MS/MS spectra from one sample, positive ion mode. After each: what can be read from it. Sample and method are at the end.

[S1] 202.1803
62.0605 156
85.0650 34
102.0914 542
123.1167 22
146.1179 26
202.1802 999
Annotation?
Level 2: 4-Hydroxy-1-(2-hydroxyethyl)-2,2,6,6-tetramethylpiperidine | C11H23NO2 | [M+H]+ | C1(C)(C)CC(O)CC(C)(C)N1CCO. Elutes at 3.6 min.
Peaks: 62.0605 = C2H8NO+; 85.0650 = C5H9O+; 102.0914 = C5H12NO+; 123.1167 = C9H15+ (C2H9NO2 lost); 146.1179 = C7H16NO2+ (C4H8 lost); 202.1802 = precursor

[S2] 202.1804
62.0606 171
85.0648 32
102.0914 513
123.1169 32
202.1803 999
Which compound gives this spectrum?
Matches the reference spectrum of 4-Hydroxy-1-(2-hydroxyethyl)-2,2,6,6-tetramethylpiperidine. Formula C11H23NO2, ion [M+H]+, structure C1C(O)CC(C)(C)N(CCO)C1(C)C. Stereochemistry is not determined. Elutes at 3.1 min.
Peaks: 62.0606 = C2H8NO+; 85.0648 = C5H9O+; 102.0914 = C5H12NO+; 123.1169 = C9H15+ (C2H9NO2 lost); 202.1803 = precursor

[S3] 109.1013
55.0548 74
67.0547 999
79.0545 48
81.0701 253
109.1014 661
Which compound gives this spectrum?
Composition C8H13+; not identified further. Confidence 1.00. Elutes at 6.3 min.
Peaks: 55.0548 = C4H7+ (C4H6 lost); 67.0547 = C5H7+ (C3H6 lost); 79.0545 = C6H7+ (C2H6 lost); 81.0701 = C6H9+ (C2H4 lost); 109.1014 = precursor

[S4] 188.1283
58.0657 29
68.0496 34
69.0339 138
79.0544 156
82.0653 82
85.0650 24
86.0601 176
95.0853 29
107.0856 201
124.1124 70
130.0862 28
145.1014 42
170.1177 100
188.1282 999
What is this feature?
Composition C9H18NO3+; not identified further. Confidence 0.99. Elutes at 5.2 min.
Peaks: 58.0657 = C3H8N+; 68.0496 = C4H6N+; 69.0339 = C4H5O+; 79.0544 = C6H7+; 82.0653 = C5H8N+; 85.0650 = C5H9O+; 86.0601 = C4H8NO+; 95.0853 = C7H11+ (C2H7NO3 lost); 107.0856 = C8H11+ (CH7NO3 lost); 124.1124 = C8H14N+ (CH2O2 + H2O lost); 130.0862 = C6H12NO2+ (C3H6O lost); 170.1177 = C9H16NO2+ (H2O lost); 188.1282 = precursor

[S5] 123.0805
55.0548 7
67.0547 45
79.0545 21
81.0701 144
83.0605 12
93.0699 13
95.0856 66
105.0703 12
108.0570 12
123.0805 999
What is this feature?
Likely formula C8H10O ([M+H]+, ion C8H11O+). Class: Phenols. Confidence 0.95. Elutes at 5.6 min.
Chance of each structure for C8H10O [M+H]+: 3,4-Xylenol, Cc1ccc(O)cc1C: 0.06; 2-Methylbenzyl alcohol, Cc1ccccc1CO: 0.04; 2,4-dimethylphenol, Cc1ccc(O)c(C)c1: 0.04; 4-Ethylphenol, CCc1ccc(O)cc1: 0.04; 2,6-Xylenol, Cc1cccc(C)c1O: 0.04; not listed: 0.78
Peaks: 55.0548 = C4H7+ (C4H4O lost); 67.0547 = C5H7+ (C3H4O lost); 79.0545 = C6H7+ (C2H4O lost); 81.0701 = C6H9+ (C2H2O lost); 93.0699 = C7H9+ (CH2O lost); 95.0856 = C7H11+ (CO lost); 105.0703 = C8H9+ (H2O lost); 123.0805 = precursor

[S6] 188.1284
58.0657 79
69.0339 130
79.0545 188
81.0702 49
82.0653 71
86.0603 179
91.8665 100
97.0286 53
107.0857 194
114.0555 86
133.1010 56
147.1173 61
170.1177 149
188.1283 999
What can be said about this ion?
Composition C9H18NO3+; not identified further. Confidence 0.99. Elutes at 4.7 min.
Peaks: 58.0657 = C3H8N+; 69.0339 = C4H5O+; 79.0545 = C6H7+; 81.0702 = C6H9+; 82.0653 = C5H8N+; 86.0603 = C4H8NO+; 97.0286 = C5H5O2+ (C4H13NO lost); 107.0857 = C8H11+ (CH7NO3 lost); 114.0555 = C5H8NO2+ (C4H10O lost); 170.1177 = C9H16NO2+ (H2O lost); 188.1283 = precursor

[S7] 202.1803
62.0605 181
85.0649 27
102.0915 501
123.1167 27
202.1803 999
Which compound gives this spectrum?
Putatively 4-Hydroxy-1-(2-hydroxyethyl)-2,2,6,6-tetramethylpiperidine (C11H23NO2, [M+H]+): CC1(C)CC(O)CC(C)(C)N1CCO Isomers are not excluded. Elutes at 6.7 min.
Peaks: 62.0605 = C2H8NO+; 85.0649 = C5H9O+; 102.0915 = C5H12NO+; 123.1167 = C9H15+ (C2H9NO2 lost); 202.1803 = precursor

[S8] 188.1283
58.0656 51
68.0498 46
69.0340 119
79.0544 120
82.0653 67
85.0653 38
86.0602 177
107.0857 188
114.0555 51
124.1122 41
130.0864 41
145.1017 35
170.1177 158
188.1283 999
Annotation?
Composition C9H18NO3+; not identified further. Confidence 0.99. Elutes at 5.7 min.
Peaks: 58.0656 = C3H8N+; 68.0498 = C4H6N+; 69.0340 = C4H5O+; 79.0544 = C6H7+; 82.0653 = C5H8N+; 85.0653 = C5H9O+; 86.0602 = C4H8NO+; 107.0857 = C8H11+ (CH7NO3 lost); 114.0555 = C5H8NO2+ (C4H10O lost); 124.1122 = C8H14N+ (CH2O2 + H2O lost); 130.0864 = C6H12NO2+ (C3H6O lost); 170.1177 = C9H16NO2+ (H2O lost); 188.1283 = precursor

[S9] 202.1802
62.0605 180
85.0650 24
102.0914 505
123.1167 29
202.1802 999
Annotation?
[M+H]+ of 4-Hydroxy-1-(2-hydroxyethyl)-2,2,6,6-tetramethylpiperidine (C11H23NO2); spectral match. CC1(C)CC(O)CC(C)(C)N1CCO No standard was run, so an isomer is possible. Elutes at 5.1 min.
Peaks: 62.0605 = C2H8NO+; 85.0650 = C5H9O+; 102.0914 = C5H12NO+; 123.1167 = C9H15+ (C2H9NO2 lost); 202.1802 = precursor

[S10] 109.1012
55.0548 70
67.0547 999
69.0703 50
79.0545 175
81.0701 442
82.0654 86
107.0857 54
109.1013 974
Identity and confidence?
Composition C8H13+; not identified further. Confidence 1.00. Elutes at 5.2 min.
Peaks: 55.0548 = C4H7+ (C4H6 lost); 67.0547 = C5H7+ (C3H6 lost); 69.0703 = C5H9+ (C3H4 lost); 79.0545 = C6H7+ (C2H6 lost); 81.0701 = C6H9+ (C2H4 lost); 109.1013 = precursor

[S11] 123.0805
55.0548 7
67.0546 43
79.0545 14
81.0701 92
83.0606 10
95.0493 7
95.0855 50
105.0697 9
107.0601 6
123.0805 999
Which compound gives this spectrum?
Composition C8H11O+; not identified further. Confidence 1.00. Elutes at 7.2 min.
Peaks: 55.0548 = C4H7+ (C4H4O lost); 67.0546 = C5H7+ (C3H4O lost); 79.0545 = C6H7+ (C2H4O lost); 81.0701 = C6H9+ (C2H2O lost); 95.0493 = C6H7O+ (C2H4 lost); 95.0855 = C7H11+ (CO lost); 105.0697 = C8H9+ (H2O lost); 123.0805 = precursor

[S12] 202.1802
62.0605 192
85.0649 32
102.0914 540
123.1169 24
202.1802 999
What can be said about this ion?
Putatively 4-Hydroxy-1-(2-hydroxyethyl)-2,2,6,6-tetramethylpiperidine (C11H23NO2, [M+H]+): CC1(C)CC(O)CC(C)(C)N1CCO A positional isomer or stereoisomer could give the same spectrum. Elutes at 7.2 min.
Peaks: 62.0605 = C2H8NO+; 85.0649 = C5H9O+; 102.0914 = C5H12NO+; 123.1169 = C9H15+ (C2H9NO2 lost); 202.1802 = precursor

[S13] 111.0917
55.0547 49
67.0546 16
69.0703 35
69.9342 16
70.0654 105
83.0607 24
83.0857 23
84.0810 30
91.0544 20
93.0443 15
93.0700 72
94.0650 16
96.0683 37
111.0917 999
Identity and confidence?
Composition C6H11N2+; not identified further. Confidence 1.00. Elutes at 5.7 min.
Peaks: 55.0547 = C4H7+ (C2H4N2 lost); 67.0546 = C5H7+ (CH4N2 lost); 69.0703 = C5H9+ (CH2N2 lost); 70.0654 = C4H8N+ (C2H3N lost); 83.0607 = C4H7N2+ (C2H4 lost); 84.0810 = C5H10N+ (HCN lost); 94.0650 = C6H8N+ (NH3 lost); 111.0917 = precursor

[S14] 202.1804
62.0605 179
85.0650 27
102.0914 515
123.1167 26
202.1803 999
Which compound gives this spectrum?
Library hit: 4-Hydroxy-1-(2-hydroxyethyl)-2,2,6,6-tetramethylpiperidine; C11H23NO2; [M+H]+; CC1(C)CC(O)CC(C)(C)N1CCO. Elutes at 4.1 min.
Peaks: 62.0605 = C2H8NO+; 85.0650 = C5H9O+; 102.0914 = C5H12NO+; 123.1167 = C9H15+ (C2H9NO2 lost); 202.1803 = precursor

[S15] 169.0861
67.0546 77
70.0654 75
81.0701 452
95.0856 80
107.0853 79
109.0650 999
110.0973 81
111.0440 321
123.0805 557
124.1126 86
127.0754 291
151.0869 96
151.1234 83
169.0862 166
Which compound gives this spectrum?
Likely formula C9H12O3 ([M+H]+, ion C9H13O3+). Confidence 0.93. Elutes at 6.4 min.
Chance of each structure for C9H12O3 [M+H]+: 3-methyl-2-(3-oxobutyl)-2H-furan-5-one, CC(=O)CCC1OC(=O)C=C1C: 0.40; 3,5-dimethyl-5-(2-oxopropyl)furan-2-one, CC(=O)CC1(C)C=C(C)C(=O)O1: 0.10; CC(=O)CCC1=C(C)COC1=O (in silico): 0.05; not listed: 0.45
Peaks: 67.0546 = C5H7+; 81.0701 = C6H9+ (C3H4O3 lost); 95.0856 = C7H11+ (C2H2O3 lost); 107.0853 = C8H11+ (CH2O3 lost); 109.0650 = C7H9O+ (C2H4O2 lost); 111.0440 = C6H7O2+ (C3H6O lost); 123.0805 = C8H11O+ (CH2O2 lost); 127.0754 = C7H11O2+ (C2H2O lost); 169.0862 = precursor

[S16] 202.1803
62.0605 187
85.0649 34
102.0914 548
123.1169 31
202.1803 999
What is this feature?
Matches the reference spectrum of 4-Hydroxy-1-(2-hydroxyethyl)-2,2,6,6-tetramethylpiperidine. Formula C11H23NO2, ion [M+H]+, structure CC1(C)CC(O)CC(C)(C)N1CCO. Elutes at 5.7 min.
Peaks: 62.0605 = C2H8NO+; 85.0649 = C5H9O+; 102.0914 = C5H12NO+; 123.1169 = C9H15+ (C2H9NO2 lost); 202.1803 = precursor

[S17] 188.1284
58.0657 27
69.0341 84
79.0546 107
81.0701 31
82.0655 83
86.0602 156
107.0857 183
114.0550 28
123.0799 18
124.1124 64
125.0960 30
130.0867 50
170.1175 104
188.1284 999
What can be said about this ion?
Composition C9H18NO3+; not identified further. Confidence 0.99. Elutes at 6.2 min.
Peaks: 58.0657 = C3H8N+; 69.0341 = C4H5O+; 79.0546 = C6H7+; 81.0701 = C6H9+; 82.0655 = C5H8N+; 86.0602 = C4H8NO+; 107.0857 = C8H11+ (CH7NO3 lost); 114.0550 = C5H8NO2+ (C4H10O lost); 123.0799 = C8H11O+ (CH7NO2 lost); 124.1124 = C8H14N+ (CH2O2 + H2O lost); 125.0960 = C8H13O+ (CH5NO2 lost); 130.0867 = C6H12NO2+ (C3H6O lost); 170.1175 = C9H16NO2+ (H2O lost); 188.1284 = precursor

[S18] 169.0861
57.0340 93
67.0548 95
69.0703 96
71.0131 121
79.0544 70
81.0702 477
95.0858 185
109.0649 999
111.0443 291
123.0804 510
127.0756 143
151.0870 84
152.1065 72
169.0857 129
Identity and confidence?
Likely formula C9H12O3 ([M+H]+, ion C9H13O3+). Confidence 0.91. Elutes at 6.9 min.
Chance of each structure for C9H12O3 [M+H]+: 3-methyl-2-(3-oxobutyl)-2H-furan-5-one, CC(=O)CCC1OC(=O)C=C1C: 0.40; 3,5-dimethyl-5-(2-oxopropyl)furan-2-one, CC(=O)CC1(C)C=C(C)C(=O)O1: 0.10; CC(=O)CCC1=C(C)COC1=O (in silico): 0.05; not listed: 0.45
Peaks: 57.0340 = C3H5O+; 67.0548 = C5H7+; 69.0703 = C5H9+; 71.0131 = C3H3O2+ (C6H10O lost); 79.0544 = C6H7+ (C3H6O3 lost); 81.0702 = C6H9+ (C3H4O3 lost); 95.0858 = C7H11+ (C2H2O3 lost); 109.0649 = C7H9O+ (C2H4O2 lost); 111.0443 = C6H7O2+ (C3H6O lost); 123.0804 = C8H11O+ (CH2O2 lost); 127.0756 = C7H11O2+ (C2H2O lost); 169.0857 = precursor

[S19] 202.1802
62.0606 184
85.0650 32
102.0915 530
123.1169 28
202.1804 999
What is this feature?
C11H23NO2, seen as [M+H]+. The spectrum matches 4-Hydroxy-1-(2-hydroxyethyl)-2,2,6,6-tetramethylpiperidine, CC1(C)CC(O)CC(C)(C)N1CCO (MSI level 2). Elutes at 6.2 min.
Peaks: 62.0606 = C2H8NO+; 85.0650 = C5H9O+; 102.0915 = C5H12NO+; 123.1169 = C9H15+ (C2H9NO2 lost); 202.1804 = precursor

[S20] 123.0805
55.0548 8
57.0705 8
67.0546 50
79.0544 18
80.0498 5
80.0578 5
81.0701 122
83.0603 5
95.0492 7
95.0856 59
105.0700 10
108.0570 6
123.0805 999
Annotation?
Likely formula C8H10O ([M+H]+, ion C8H11O+). Confidence 0.96. Elutes at 6.7 min.
Chance of each structure for C8H10O [M+H]+: 3,4-Xylenol, Cc1ccc(O)cc1C: 0.06; 2-Methylbenzyl alcohol, Cc1ccccc1CO: 0.04; 2,4-dimethylphenol, Cc1ccc(O)c(C)c1: 0.04; 4-Ethylphenol, CCc1ccc(O)cc1: 0.04; 2,6-Xylenol, Cc1cccc(C)c1O: 0.04; not listed: 0.78
Peaks: 55.0548 = C4H7+ (C4H4O lost); 57.0705 = C4H9+ (C4H2O lost); 67.0546 = C5H7+ (C3H4O lost); 79.0544 = C6H7+ (C2H4O lost); 81.0701 = C6H9+ (C2H2O lost); 95.0492 = C6H7O+ (C2H4 lost); 95.0856 = C7H11+ (CO lost); 105.0700 = C8H9+ (H2O lost); 123.0805 = precursor

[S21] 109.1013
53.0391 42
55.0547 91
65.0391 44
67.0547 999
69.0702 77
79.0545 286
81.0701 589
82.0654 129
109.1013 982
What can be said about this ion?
Composition C8H13+; not identified further. Confidence 1.00. Elutes at 6.9 min.
Peaks: 53.0391 = C4H5+ (C4H8 lost); 55.0547 = C4H7+ (C4H6 lost); 65.0391 = C5H5+ (C3H8 lost); 67.0547 = C5H7+ (C3H6 lost); 69.0702 = C5H9+ (C3H4 lost); 79.0545 = C6H7+ (C2H6 lost); 81.0701 = C6H9+ (C2H4 lost); 109.1013 = precursor

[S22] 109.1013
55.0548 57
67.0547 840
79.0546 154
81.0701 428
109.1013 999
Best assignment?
Composition C8H13+; not identified further. Confidence 1.00. Elutes at 2.7 min.
Peaks: 55.0548 = C4H7+ (C4H6 lost); 67.0547 = C5H7+ (C3H6 lost); 79.0546 = C6H7+ (C2H6 lost); 81.0701 = C6H9+ (C2H4 lost); 109.1013 = precursor

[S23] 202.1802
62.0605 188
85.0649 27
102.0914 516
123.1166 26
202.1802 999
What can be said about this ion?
C11H23NO2, seen as [M+H]+. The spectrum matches 4-Hydroxy-1-(2-hydroxyethyl)-2,2,6,6-tetramethylpiperidine, C1(C)(C)CC(O)CC(C)(C)N1CCO (MSI level 2). Elutes at 2.6 min.
Peaks: 62.0605 = C2H8NO+; 85.0649 = C5H9O+; 102.0914 = C5H12NO+; 123.1166 = C9H15+ (C2H9NO2 lost); 202.1802 = precursor

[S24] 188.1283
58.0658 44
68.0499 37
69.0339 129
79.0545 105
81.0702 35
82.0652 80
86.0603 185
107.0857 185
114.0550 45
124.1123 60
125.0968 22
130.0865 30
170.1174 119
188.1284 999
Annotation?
Composition C9H18NO3+; not identified further. Confidence 0.99. Elutes at 6.7 min.
Peaks: 58.0658 = C3H8N+; 68.0499 = C4H6N+; 69.0339 = C4H5O+; 79.0545 = C6H7+; 81.0702 = C6H9+; 82.0652 = C5H8N+; 86.0603 = C4H8NO+; 107.0857 = C8H11+ (CH7NO3 lost); 114.0550 = C5H8NO2+ (C4H10O lost); 124.1123 = C8H14N+ (CH2O2 + H2O lost); 125.0968 = C8H13O+ (CH5NO2 lost); 130.0865 = C6H12NO2+ (C3H6O lost); 170.1174 = C9H16NO2+ (H2O lost); 188.1284 = precursor

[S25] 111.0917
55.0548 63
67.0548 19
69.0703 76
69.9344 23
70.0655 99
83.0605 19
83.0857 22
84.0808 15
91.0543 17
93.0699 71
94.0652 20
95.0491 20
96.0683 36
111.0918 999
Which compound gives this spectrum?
Composition C6H11N2+; not identified further. Confidence 1.00. Elutes at 5.2 min.
Peaks: 55.0548 = C4H7+ (C2H4N2 lost); 67.0548 = C5H7+ (CH4N2 lost); 69.0703 = C5H9+ (CH2N2 lost); 70.0655 = C4H8N+ (C2H3N lost); 83.0605 = C4H7N2+ (C2H4 lost); 84.0808 = C5H10N+ (HCN lost); 94.0652 = C6H8N+ (NH3 lost); 111.0918 = precursor

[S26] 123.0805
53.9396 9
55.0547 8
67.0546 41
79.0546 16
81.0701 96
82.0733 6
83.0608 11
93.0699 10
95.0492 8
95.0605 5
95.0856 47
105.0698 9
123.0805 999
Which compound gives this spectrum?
Composition C8H11O+; not identified further. Confidence 1.00. Elutes at 6.1 min.
Peaks: 55.0547 = C4H7+ (C4H4O lost); 67.0546 = C5H7+ (C3H4O lost); 79.0546 = C6H7+ (C2H4O lost); 81.0701 = C6H9+ (C2H2O lost); 93.0699 = C7H9+ (CH2O lost); 95.0492 = C6H7O+ (C2H4 lost); 95.0856 = C7H11+ (CO lost); 105.0698 = C8H9+ (H2O lost); 123.0805 = precursor

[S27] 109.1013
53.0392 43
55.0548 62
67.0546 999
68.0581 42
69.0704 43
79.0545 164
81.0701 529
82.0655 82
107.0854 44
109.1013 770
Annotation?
Composition C8H13+; not identified further. Confidence 1.00. Elutes at 4.7 min.
Peaks: 53.0392 = C4H5+ (C4H8 lost); 55.0548 = C4H7+ (C4H6 lost); 67.0546 = C5H7+ (C3H6 lost); 69.0704 = C5H9+ (C3H4 lost); 79.0545 = C6H7+ (C2H6 lost); 81.0701 = C6H9+ (C2H4 lost); 109.1013 = precursor

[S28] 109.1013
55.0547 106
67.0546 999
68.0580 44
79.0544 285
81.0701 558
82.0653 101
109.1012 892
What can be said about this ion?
Composition C8H13+; not identified further. Confidence 1.00. Elutes at 5.8 min.
Peaks: 55.0547 = C4H7+ (C4H6 lost); 67.0546 = C5H7+ (C3H6 lost); 79.0544 = C6H7+ (C2H6 lost); 81.0701 = C6H9+ (C2H4 lost); 109.1012 = precursor

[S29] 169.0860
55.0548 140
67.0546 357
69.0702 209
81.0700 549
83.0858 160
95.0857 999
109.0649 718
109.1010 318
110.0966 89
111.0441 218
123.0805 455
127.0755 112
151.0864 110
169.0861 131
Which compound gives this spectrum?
Likely formula C9H12O3 ([M+H]+, ion C9H13O3+). Confidence 0.79. Elutes at 5.9 min.
Chance of each structure for C9H12O3 [M+H]+: 8-oxaspiro[4.5]decane-7,9-dione, O=C1CC2(CCCC2)CC(=O)O1: 0.09; Gloeosporioidiol, COc1ccc(C(O)CO)cc1: 0.06; not listed: 0.85
Peaks: 55.0548 = C4H7+; 67.0546 = C5H7+; 69.0702 = C5H9+; 81.0700 = C6H9+ (C3H4O3 lost); 83.0858 = C6H11+ (C3H2O3 lost); 95.0857 = C7H11+ (C2H2O3 lost); 109.0649 = C7H9O+ (C2H4O2 lost); 111.0441 = C6H7O2+ (C3H6O lost); 123.0805 = C8H11O+ (CH2O2 lost); 127.0755 = C7H11O2+ (C2H2O lost); 169.0861 = precursor

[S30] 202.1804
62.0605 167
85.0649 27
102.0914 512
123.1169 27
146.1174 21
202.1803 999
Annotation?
Putatively 4-Hydroxy-1-(2-hydroxyethyl)-2,2,6,6-tetramethylpiperidine (C11H23NO2, [M+H]+): CC1(C)CC(O)CC(C)(C)N1CCO. Elutes at 4.6 min.
Peaks: 62.0605 = C2H8NO+; 85.0649 = C5H9O+; 102.0914 = C5H12NO+; 123.1169 = C9H15+ (C2H9NO2 lost); 146.1174 = C7H16NO2+ (C4H8 lost); 202.1803 = precursor

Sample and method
Source: Pseudomonas psychrophila
Mass spectrometer: Q Exactive
Study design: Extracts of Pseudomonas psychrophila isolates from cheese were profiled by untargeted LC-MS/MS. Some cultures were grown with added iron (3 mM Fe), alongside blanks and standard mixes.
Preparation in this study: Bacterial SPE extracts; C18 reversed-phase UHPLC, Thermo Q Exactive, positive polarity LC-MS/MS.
Run details: dose: 3 mM; method: C18 RP, positive, Q Exactive; treatment: 3 mM iron added
Dataset: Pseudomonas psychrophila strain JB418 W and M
Keywords: bacteria, cheese culture
Repository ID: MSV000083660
